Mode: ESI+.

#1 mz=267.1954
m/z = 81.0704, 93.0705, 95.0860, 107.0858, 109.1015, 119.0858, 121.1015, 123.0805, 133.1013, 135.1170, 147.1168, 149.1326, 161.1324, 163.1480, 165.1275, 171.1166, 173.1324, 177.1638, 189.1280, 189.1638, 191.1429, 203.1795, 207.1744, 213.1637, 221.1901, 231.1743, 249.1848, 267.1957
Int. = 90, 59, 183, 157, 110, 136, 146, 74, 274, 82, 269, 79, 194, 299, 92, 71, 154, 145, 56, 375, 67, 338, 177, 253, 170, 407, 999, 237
assignment = C6H9+, C7H9+, C7H11+, C8H11+, C8H13+, C9H11+, C9H13+, C8H11O+, C10H13+, C10H15+, C11H15+, C11H17+, C12H17+, C12H19+, C11H17O+, C13H15+ (C3H12O3 lost), C13H17+ (C3H10O3 lost), C13H21+ (C3H6O3 lost), C13H17O+ (C3H10O2 lost), C14H21+ (C2H6O3 lost), C13H19O+ (C3H8O2 lost), C15H23+ (CH2O2 + H2O lost), C14H23O+ (C2H4O2 lost), C16H21+ (3 H2O lost), C15H25O+ (CH2O2 lost), C16H23O+ (2 H2O lost), C16H25O2+ (H2O lost), C16H27O3+ precursor
Interpretation: Ion C16H27O3+, likely [M+H]+ of C16H26O3; structure open. Eluted at 8.1 min.

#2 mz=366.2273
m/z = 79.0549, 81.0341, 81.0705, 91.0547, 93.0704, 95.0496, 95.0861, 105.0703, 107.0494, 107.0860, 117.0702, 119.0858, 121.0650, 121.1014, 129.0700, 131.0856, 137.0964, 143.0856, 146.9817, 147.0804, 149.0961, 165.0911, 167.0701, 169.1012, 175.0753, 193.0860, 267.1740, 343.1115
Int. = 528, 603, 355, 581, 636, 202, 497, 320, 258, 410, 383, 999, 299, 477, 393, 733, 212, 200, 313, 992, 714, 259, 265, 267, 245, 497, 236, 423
assignment = C6H7+, C5H5O+, C6H9+, C7H7+, C7H9+, C6H7O+, C7H11+, C8H9+, C7H7O+, C8H11+, C9H9+, C9H11+, C8H9O+, C9H13+, C10H9+, C10H11+, C9H13O+, C11H11+, -, C10H11O+, C10H13O+, C10H13O2+, C9H11O3+, C13H13+, C11H11O2+, C11H13O3+, -, -
Interpretation: Ion C20H32NO5+, likely [M+NH4]+ of C20H28O5; structure open. Eluted at 8.2 min.

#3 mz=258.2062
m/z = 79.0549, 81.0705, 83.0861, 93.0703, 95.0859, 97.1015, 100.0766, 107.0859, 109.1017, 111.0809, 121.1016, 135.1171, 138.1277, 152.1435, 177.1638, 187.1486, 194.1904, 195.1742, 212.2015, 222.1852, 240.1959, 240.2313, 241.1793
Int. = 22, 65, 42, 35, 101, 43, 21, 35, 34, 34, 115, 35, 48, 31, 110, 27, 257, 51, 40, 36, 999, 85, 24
assignment = -, C6H9+, C6H11+, -, C7H11+, C7H13+, -, -, -, -, C9H13+, -, C9H16N+, -, C13H21+ (CH7NO3 lost), -, C13H24N+ (CH2O2 + H2O lost), C13H23O+ (CH5NO2 lost), C13H26NO+ (CH2O2 lost), -, C14H26NO2+ (H2O lost), -, -
Interpretation: Ion C14H28NO3+, likely [M+H]+ of C14H27NO3; structure open. Eluted at 8.2 min.
Possible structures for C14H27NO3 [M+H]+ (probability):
14-amino-14-oxotetradecanoic acid, NC(=O)CCCCCCCCCCCCC(=O)O (in silico) 0.12
14-amino-7-oxotetradecanoic acid, NCCCCCCCC(=O)CCCCCC(=O)O 0.06
none of these 0.82

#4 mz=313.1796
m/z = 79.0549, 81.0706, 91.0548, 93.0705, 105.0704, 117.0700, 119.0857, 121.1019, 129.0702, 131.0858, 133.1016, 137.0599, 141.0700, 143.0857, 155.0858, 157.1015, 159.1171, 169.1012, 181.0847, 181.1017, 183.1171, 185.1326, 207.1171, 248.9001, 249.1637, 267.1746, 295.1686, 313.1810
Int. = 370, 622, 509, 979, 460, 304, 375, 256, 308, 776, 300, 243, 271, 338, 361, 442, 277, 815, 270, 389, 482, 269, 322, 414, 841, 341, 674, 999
assignment = C6H7+, C6H9+, C7H7+, C7H9+, C8H9+, C9H9+, C9H11+, C9H13+, C10H9+, C10H11+, C10H13+, C8H9O2+, C11H9+, C11H11+, C12H11+, C12H13+, C12H15+, C13H13+, -, C14H13+, C14H15+, C14H17+, C16H15+, -, C19H21+ (CH2O2 + H2O lost), C19H23O+ (CH2O2 lost), -, C20H25O3+ precursor
Interpretation: Ion formula C20H25O3+; adduct and structure open. Eluted at 8.2 min.

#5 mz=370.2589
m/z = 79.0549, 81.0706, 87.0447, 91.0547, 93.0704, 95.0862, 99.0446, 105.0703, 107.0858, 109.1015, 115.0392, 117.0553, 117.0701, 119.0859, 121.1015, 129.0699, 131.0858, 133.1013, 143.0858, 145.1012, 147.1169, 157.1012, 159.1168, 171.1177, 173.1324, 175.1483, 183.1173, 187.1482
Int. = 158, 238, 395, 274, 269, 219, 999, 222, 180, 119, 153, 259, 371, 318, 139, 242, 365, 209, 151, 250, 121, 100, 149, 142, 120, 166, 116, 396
assignment = C6H7+, C6H9+, C4H7O2+, C7H7+, C7H9+, C7H11+, C5H7O2+, C8H9+, C8H11+, C8H13+, C5H7O3+, C5H9O3+, C9H9+, C9H11+, C9H13+, C10H9+, C10H11+, C10H13+, C11H11+, C11H13+, C11H15+, C12H13+, C12H15+, C13H15+, C13H17+, C13H19+, C14H15+, C14H19+
Interpretation: Ion C20H36NO5+, likely [M+NH4]+ of C20H32O5; structure open. Eluted at 8.2 min.

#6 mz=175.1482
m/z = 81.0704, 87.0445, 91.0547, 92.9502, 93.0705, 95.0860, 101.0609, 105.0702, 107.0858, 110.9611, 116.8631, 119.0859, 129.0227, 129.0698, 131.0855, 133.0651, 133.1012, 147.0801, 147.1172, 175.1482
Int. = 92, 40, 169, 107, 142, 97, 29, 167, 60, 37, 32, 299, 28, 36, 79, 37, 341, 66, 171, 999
assignment = C6H9+ (C7H10 lost), -, C7H7+ (C6H12 lost), -, C7H9+ (C6H10 lost), C7H11+ (C6H8 lost), -, C8H9+ (C5H10 lost), C8H11+ (C5H8 lost), -, -, C9H11+ (C4H8 lost), -, -, C10H11+ (C3H8 lost), -, C10H13+ (C3H6 lost), -, C11H15+ (C2H4 lost), C13H19+ precursor
Interpretation: Ion formula C13H19+; adduct and structure open. May be an in-source fragment. May be an in-source fragment of scan 5. Eluted at 8.2 min.

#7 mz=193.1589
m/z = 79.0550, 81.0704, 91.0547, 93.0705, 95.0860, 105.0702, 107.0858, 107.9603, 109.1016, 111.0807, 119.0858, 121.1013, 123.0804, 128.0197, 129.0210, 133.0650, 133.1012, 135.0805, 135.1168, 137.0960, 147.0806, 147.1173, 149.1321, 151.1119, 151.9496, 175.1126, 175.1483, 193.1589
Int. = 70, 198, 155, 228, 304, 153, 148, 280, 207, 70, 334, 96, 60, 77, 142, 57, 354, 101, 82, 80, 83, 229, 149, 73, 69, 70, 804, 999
assignment = C6H7+, C6H9+, C7H7+, C7H9+, C7H11+ (C6H10O lost), C8H9+ (C5H12O lost), C8H11+ (C5H10O lost), -, C8H13+ (C5H8O lost), C7H11O+ (C6H10 lost), C9H11+ (C4H10O lost), C9H13+ (C4H8O lost), C8H11O+ (C5H10 lost), -, -, -, C10H13+ (C3H8O lost), C9H11O+ (C4H10 lost), C10H15+ (C3H6O lost), C9H13O+ (C4H8 lost), -, C11H15+ (C2H6O lost), C11H17+ (C2H4O lost), C10H15O+ (C3H6 lost), -, -, C13H19+ (H2O lost), C13H21O+ precursor
Interpretation: Ion formula C13H21O+; adduct and structure open. May be an in-source fragment. Eluted at 8.2 min.

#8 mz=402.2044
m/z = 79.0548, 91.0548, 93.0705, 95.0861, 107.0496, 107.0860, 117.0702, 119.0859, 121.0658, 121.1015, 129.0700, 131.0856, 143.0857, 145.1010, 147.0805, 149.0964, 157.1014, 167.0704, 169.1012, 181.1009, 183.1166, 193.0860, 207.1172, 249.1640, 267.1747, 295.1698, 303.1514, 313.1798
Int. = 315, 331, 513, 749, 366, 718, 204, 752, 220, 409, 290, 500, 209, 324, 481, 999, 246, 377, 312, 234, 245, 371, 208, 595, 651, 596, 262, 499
assignment = C6H7+, C7H7+, C7H9+, C7H11+, C7H7O+, C8H11+, C9H9+, C9H11+, C8H9O+, C9H13+, C10H9+, C10H11+, C11H11+, C11H13+, C10H11O+, C10H13O+, C12H13+, C9H11O3+, C13H13+, C14H13+, C14H15+, C11H13O3+, C16H15+, C19H21+, C19H23O+, C17H26ClNO+•, C19H24ClO+ (CH9NO4 lost), -
Interpretation: Ion formula C20H33ClNO5+; adduct and structure open. This ion alone may not settle the call. Eluted at 8.3 min.

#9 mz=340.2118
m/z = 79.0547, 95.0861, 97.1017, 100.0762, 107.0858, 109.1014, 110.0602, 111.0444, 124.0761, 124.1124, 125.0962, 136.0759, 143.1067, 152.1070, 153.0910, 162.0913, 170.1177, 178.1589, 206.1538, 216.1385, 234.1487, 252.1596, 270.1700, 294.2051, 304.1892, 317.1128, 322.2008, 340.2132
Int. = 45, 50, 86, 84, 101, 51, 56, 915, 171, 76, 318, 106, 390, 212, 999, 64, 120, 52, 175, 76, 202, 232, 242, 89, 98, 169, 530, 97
assignment = C6H7+, C7H11+, C7H13+, C5H10NO+, C8H11+, C8H13+, C6H8NO+, C6H7O2+, C7H10NO+, C8H14N+, C8H13O+, C8H10NO+, C8H15O2+, C9H14NO+, C9H13O2+, C10H12NO+, C9H16NO2+, C12H20N+, C13H20NO+, -, C14H20NO2+, C14H22NO3+ (C4H8O2 lost), C14H24NO4+ (C4H6O lost), -, -, -, -, C18H30NO5+ precursor
Interpretation: Ion formula C18H30NO5+; adduct and structure open. Eluted at 8.3 min.

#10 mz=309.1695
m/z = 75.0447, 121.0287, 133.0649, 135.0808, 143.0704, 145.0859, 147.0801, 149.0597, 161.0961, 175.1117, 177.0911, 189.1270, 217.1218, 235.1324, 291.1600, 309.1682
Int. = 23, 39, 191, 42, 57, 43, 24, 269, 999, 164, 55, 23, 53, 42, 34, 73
assignment = -, -, C9H9O+, C9H11O+, C7H11O3+, C7H13O3+, -, C9H9O2+, C11H13O+, C12H15O+, C11H13O2+, -, -, -, -, C17H25O5+ precursor
Interpretation: Ion formula probably C17H25O5+. Eluted at 8.4 min.

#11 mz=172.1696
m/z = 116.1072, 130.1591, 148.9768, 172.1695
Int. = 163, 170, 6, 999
assignment = C6H14NO+ (C4H8 lost), C8H20N+ (C2H2O lost), -, C10H22NO+ precursor
Interpretation: Ion C10H22NO+, likely [M+H]+ of C10H21NO; structure open. Eluted at 8.4 min.
Possible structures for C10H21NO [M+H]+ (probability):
N,N-Dibutylacetamide, CCCCN(CCCC)C(C)=O 0.17
none of these 0.83

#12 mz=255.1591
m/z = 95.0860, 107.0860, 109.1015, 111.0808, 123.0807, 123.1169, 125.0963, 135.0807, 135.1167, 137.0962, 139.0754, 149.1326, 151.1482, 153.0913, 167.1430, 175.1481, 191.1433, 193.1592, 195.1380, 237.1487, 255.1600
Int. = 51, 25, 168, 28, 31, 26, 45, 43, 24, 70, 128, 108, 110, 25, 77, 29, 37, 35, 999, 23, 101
assignment = C7H11+, -, C8H13+, -, -, -, C8H13O+, C9H11O+, -, C9H13O+, C8H11O2+, C11H17+, C11H19+, -, C11H19O+ (C3H4O3 lost), -, -, -, C12H19O2+ (C2H4O2 lost), -, C14H23O4+ precursor
Interpretation: Ion C14H23O4+, likely [M+H]+ of C14H22O4; structure open. Eluted at 8.4 min.

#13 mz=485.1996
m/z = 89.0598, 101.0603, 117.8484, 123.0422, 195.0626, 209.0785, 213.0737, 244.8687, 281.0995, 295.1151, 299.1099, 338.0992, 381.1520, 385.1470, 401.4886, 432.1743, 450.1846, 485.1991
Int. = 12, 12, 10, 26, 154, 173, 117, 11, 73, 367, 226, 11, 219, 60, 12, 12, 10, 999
assignment = -, -, -, C5H8NaO2+, C8H12NaO4+, C9H14NaO4+, C8H14NaO5+, -, C12H18NaO6+, C13H20NaO6+, -, -, C17H26NaO8+, C16H26NaO9+, -, -, -, C21H34NaO11+ precursor
Interpretation: Ion C21H34NaO11+, likely [M+Na]+ of C21H34O11; structure open. Eluted at 8.5 min.
Possible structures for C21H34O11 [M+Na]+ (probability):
COC(=O)CC(C)OC(=O)CC(C)OC(=O)CC(C)OC(=O)CC(C)OC(=O)CC(C)O (in silico) 0.23
none of these 0.77

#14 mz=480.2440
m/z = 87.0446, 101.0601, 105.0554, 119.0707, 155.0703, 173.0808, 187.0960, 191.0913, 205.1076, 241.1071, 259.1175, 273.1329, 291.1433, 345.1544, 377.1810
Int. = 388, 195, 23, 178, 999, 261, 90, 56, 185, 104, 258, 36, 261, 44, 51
assignment = C4H7O2+, C5H9O2+, -, C5H11O3+, C8H11O3+, C8H13O4+, C9H15O4+, C8H15O5+, C9H17O5+, C12H17O5+, C12H19O6+, -, -, C16H25O8+, C17H29O9+
Interpretation: Ion C21H38NO11+, likely [M+NH4]+ of C21H34O11; structure open. Eluted at 8.5 min.
Possible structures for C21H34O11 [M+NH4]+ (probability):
COC(=O)CC(C)OC(=O)CC(C)OC(=O)CC(C)OC(=O)CC(C)OC(=O)CC(C)O (in silico) 0.18
none of these 0.82

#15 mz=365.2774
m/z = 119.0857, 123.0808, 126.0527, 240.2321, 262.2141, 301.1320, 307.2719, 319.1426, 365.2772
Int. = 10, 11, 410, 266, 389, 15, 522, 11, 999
assignment = -, -, C4H9NNaO2+, C15H30NO+, C15H29NNaO+, -, C17H36N2NaO+ (C2H2O2 lost), -, C19H38N2NaO3+ precursor
Interpretation: Lauramidopropyl betaine, CCCCCCCCCCCC(=O)NCCC[N+](C)(C)CC(=O)[O-] or a close isomer (C19H38N2O3, [M+Na]+). Eluted at 8.6 min.
Possible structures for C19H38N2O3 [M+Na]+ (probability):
Lauramidopropyl betaine, CCCCCCCCCCCC(=O)NCCC[N+](C)(C)CC(=O)[O-] 0.94
none of these 0.06

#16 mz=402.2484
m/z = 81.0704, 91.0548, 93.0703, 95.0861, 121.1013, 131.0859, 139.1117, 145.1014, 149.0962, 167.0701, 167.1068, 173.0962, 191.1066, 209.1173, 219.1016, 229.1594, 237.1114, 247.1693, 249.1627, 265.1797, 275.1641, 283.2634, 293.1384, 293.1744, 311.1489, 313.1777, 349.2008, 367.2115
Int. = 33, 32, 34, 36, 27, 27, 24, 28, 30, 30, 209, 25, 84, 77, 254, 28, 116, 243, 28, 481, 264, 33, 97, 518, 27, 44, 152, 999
assignment = -, -, -, -, -, -, -, -, -, -, C10H15O2+, -, C12H15O2+, C12H17O3+, C13H15O3+, -, -, -, -, C16H25O3+, C17H23O3+, -, -, -, -, -, -, C20H31O6+ (H2O + NH3 lost)
Interpretation: Ion C20H36NO7+, likely [M+NH4]+ of C20H32O7; structure open. Eluted at 8.7 min.

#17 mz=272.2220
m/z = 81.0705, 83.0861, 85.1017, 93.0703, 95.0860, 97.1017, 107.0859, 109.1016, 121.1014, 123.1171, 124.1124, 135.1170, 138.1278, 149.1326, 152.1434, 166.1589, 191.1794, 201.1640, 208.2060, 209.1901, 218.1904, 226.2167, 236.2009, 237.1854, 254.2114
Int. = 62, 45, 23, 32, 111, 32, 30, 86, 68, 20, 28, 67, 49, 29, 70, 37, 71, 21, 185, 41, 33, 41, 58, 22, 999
assignment = C6H9+, C6H11+, -, -, C7H11+, -, -, C8H13+, C9H13+, -, -, C10H15+, C9H16N+, -, C10H18N+, -, C14H23+ (CH7NO3 lost), -, C14H26N+ (CH2O2 + H2O lost), C14H25O+ (CH5NO2 lost), -, C14H28NO+ (CH2O2 lost), C15H26NO+ (2 H2O lost), -, C15H28NO2+ (H2O lost)
Interpretation: Ion C15H30NO3+, likely [M+H]+ of C15H29NO3; structure open. Eluted at 8.8 min.
Possible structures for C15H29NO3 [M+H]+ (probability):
15-amino-15-oxopentadecanoic acid, NC(=O)CCCCCCCCCCCCCC(=O)O (in silico) 0.16
none of these 0.84

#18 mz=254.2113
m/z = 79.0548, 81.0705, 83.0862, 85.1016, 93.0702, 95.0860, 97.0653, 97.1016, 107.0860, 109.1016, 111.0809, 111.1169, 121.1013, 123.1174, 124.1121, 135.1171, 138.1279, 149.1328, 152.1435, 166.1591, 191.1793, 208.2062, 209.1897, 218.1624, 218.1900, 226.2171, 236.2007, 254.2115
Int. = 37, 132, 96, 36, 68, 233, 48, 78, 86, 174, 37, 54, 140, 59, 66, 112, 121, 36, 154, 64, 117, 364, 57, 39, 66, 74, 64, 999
assignment = C6H7+, C6H9+, C6H11+, C6H13+, C7H9+, C7H11+, C6H9O+, C7H13+, C8H11+, C8H13+, C7H11O+, C8H15+, C9H13+, C9H15+, C8H14N+, C10H15+, C9H16N+, C11H17+, C10H18N+, C11H20N+ (C4H8O2 lost), C14H23+ (CH5NO2 lost), C14H26N+ (CH2O2 lost), C14H25O+ (CH3NO lost), -, C15H24N+ (2 H2O lost), C14H28NO+ (CO lost), C15H26NO+ (H2O lost), C15H28NO2+ precursor
Interpretation: Ion formula C15H28NO2+; adduct and structure open. Eluted at 8.9 min.

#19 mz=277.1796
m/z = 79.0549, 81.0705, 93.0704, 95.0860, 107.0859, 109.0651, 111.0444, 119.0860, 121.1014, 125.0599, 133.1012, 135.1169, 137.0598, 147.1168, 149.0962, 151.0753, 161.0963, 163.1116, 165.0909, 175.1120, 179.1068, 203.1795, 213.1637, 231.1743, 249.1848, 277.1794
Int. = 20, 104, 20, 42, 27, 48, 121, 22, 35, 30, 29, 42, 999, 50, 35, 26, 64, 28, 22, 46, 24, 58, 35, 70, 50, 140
assignment = -, C6H9+, -, C7H11+, -, C7H9O+, C6H7O2+, -, -, -, -, C10H15+, C8H9O2+, C11H15+, -, -, C11H13O+, -, -, C12H15O+, -, C15H23+ (C2H2O3 lost), -, C16H23O+ (CH2O2 lost), C16H25O2+ (CO lost), C17H25O3+ precursor
Interpretation: Ion formula C17H25O3+; adduct and structure open. Eluted at 8.9 min.

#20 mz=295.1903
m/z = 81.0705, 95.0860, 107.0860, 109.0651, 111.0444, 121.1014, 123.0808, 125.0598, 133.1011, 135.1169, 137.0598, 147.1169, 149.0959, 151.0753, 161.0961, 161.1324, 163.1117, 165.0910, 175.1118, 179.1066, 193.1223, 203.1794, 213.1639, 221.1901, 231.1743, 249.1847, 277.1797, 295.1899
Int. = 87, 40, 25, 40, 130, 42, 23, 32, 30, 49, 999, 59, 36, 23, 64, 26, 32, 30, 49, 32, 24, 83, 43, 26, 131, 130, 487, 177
assignment = C6H9+, -, -, -, C6H7O2+, C9H13+, -, -, -, C10H15+, C8H9O2+, C11H15+, -, -, C11H13O+, -, -, -, C12H15O+, -, -, C15H23+ (C2H4O4 lost), C16H21+ (CH6O4 lost), -, C16H23O+ (CH2O2 + H2O lost), C16H25O2+ (CH2O2 lost), C17H25O3+ (H2O lost), C17H27O4+ precursor
Interpretation: Ion C17H27O4+, likely [M+H]+ of C17H26O4; structure open. Eluted at 8.9 min.

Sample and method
Organism or sample type: Pseudo-nitzschia multiseries
Acquired on: Q Exactive
Extract: 20% methanol
Material: cell extract
Method: Q Exactive, positive mode, top5 DDA
Data set: Pseudonitzschia Cell Extracts 191228
Keywords: Pseudo-Nitzschia, Metabolomics, GNPS
